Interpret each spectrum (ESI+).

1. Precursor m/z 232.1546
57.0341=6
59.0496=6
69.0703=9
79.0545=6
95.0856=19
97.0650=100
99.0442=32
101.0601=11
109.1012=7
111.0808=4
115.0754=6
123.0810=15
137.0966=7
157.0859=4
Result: Composition C11H22NO4+; not identified further. Retention time: 3.4 min.
Peaks:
  57.0341 C3H5O+
  59.0496 C3H7O+
  69.0703 C5H9+
  79.0545 C6H7+
  95.0856 C7H11+
  97.0650 C6H9O+
  99.0442 C5H7O2+
  101.0601 C5H9O2+
  109.1012 C8H13+
  115.0754 C6H11O2+
  137.0966 C9H13O+ loss of C2H9NO3

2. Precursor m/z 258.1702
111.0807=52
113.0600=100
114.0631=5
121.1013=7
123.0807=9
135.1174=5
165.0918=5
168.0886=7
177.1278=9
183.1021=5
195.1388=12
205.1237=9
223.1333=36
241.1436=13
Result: Composition C13H24NO4+; not identified further. Retention time: 3.5 min.
Peaks:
  111.0807 C7H11O+
  113.0600 C6H9O2+
  121.1013 C9H13+
  135.1174 C10H15+
  165.0918 C10H13O2+ loss of C3H11NO2
  177.1278 C12H17O+ loss of CH7NO3
  183.1021 C10H15O3+ loss of C3H9NO
  195.1388 C12H19O2+ loss of CH5NO2
  205.1237 C13H17O2+ loss of 2 H2O + NH3
  223.1333 C13H19O3+ loss of H2O + NH3
  241.1436 C13H21O4+ loss of NH3

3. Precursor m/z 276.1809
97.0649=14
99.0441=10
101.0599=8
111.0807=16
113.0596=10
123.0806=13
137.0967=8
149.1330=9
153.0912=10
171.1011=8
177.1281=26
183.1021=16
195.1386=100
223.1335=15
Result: C13H26NO5+; most likely C13H22O5 as [M+NH4]+. No structure assigned. Retention time: 3.3 min.
Peaks:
  97.0649 C6H9O+
  99.0441 C5H7O2+
  101.0599 C5H9O2+
  111.0807 C7H11O+
  113.0596 C6H9O2+
  137.0967 C9H13O+
  149.1330 C11H17+
  171.1011 C9H15O3+
  177.1281 C12H17O+ loss of CH9NO4
  183.1021 C10H15O3+ loss of C3H11NO2
  195.1386 C12H19O2+ loss of CH7NO3
  223.1335 C13H19O3+ loss of 2 H2O + NH3

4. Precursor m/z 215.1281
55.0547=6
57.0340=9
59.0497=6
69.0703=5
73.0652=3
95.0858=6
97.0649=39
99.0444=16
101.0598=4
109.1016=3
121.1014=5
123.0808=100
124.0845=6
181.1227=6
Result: C11H19O4+; most likely C11H18O4 as [M+H]+. No structure assigned. Retention time: 3.4 min.
Peaks:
  55.0547 C4H7+
  57.0340 C3H5O+
  59.0497 C3H7O+
  69.0703 C5H9+
  95.0858 C7H11+
  97.0649 C6H9O+
  99.0444 C5H7O2+
  121.1014 C9H13+ loss of C2H6O4

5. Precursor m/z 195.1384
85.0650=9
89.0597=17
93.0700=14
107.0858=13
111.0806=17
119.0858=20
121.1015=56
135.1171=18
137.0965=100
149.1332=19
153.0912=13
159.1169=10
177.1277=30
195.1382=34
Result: Composition C12H19O2+; not identified further. Retention time: 3.6 min.
Peaks:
  85.0650 C5H9O+
  93.0700 C7H9+
  107.0858 C8H11+ loss of C4H8O2
  111.0806 C7H11O+ loss of C5H8O
  119.0858 C9H11+ loss of C3H8O2
  121.1015 C9H13+ loss of C3H6O2
  135.1171 C10H15+ loss of C2H4O2
  137.0965 C9H13O+ loss of C3H6O
  149.1332 C11H17+ loss of CH2O2
  153.0912 C9H13O2+ loss of C3H6
  159.1169 C12H15+ loss of 2 H2O
  177.1277 C12H17O+ loss of H2O
  195.1382 C12H19O2+ precursor

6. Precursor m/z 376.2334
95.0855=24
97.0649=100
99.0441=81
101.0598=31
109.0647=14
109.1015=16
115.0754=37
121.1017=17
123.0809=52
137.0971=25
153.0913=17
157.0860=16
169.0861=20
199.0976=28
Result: C18H34NO7+; most likely C18H30O7 as [M+NH4]+. No structure assigned. Retention time: 3.4 min.
Peaks:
  95.0855 C7H11+
  97.0649 C6H9O+
  99.0441 C5H7O2+
  101.0598 C5H9O2+
  109.0647 C7H9O+
  109.1015 C8H13+
  115.0754 C6H11O2+
  121.1017 C9H13+
  137.0971 C9H13O+
  153.0913 C9H13O2+
  157.0860 C8H13O3+
  169.0861 C9H13O3+
  199.0976 C10H15O4+

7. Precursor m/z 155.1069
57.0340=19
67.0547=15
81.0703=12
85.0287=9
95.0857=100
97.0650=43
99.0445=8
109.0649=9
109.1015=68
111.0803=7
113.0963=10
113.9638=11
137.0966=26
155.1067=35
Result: Composition C9H15O2+; not identified further. Retention time: 3.6 min.
Peaks:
  57.0340 C3H5O+ loss of C6H10O
  67.0547 C5H7+ loss of C4H8O2
  81.0703 C6H9+ loss of C3H6O2
  85.0287 C4H5O2+ loss of C5H10
  95.0857 C7H11+ loss of C2H4O2
  97.0650 C6H9O+ loss of C3H6O
  99.0445 C5H7O2+ loss of C4H8
  109.0649 C7H9O+ loss of C2H6O
  109.1015 C8H13+ loss of CH2O2
  111.0803 C7H11O+ loss of C2H4O
  113.0963 C7H13O+ loss of C2H2O
  137.0966 C9H13O+ loss of H2O
  155.1067 C9H15O2+ precursor

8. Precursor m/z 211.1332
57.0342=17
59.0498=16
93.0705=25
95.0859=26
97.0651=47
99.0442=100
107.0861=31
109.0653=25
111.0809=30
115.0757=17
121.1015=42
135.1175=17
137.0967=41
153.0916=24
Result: Composition C12H19O3+; not identified further. Retention time: 3.6 min.
Peaks:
  57.0342 C3H5O+
  59.0498 C3H7O+
  93.0705 C7H9+
  95.0859 C7H11+
  97.0651 C6H9O+
  99.0442 C5H7O2+
  107.0861 C8H11+
  109.0653 C7H9O+
  111.0809 C7H11O+
  115.0757 C6H11O2+ loss of C6H8O
  121.1015 C9H13+ loss of C3H6O3
  135.1175 C10H15+ loss of C2H4O3
  137.0967 C9H13O+ loss of C3H6O2
  153.0916 C9H13O2+ loss of C3H6O

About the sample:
Acquired on: Q Exactive
Sample metadata: method: C18 LC-MS/MS positive mode DDA, Q Exactive; run type: blank
Dataset: phase 3 300 human teeth samples
Keywords: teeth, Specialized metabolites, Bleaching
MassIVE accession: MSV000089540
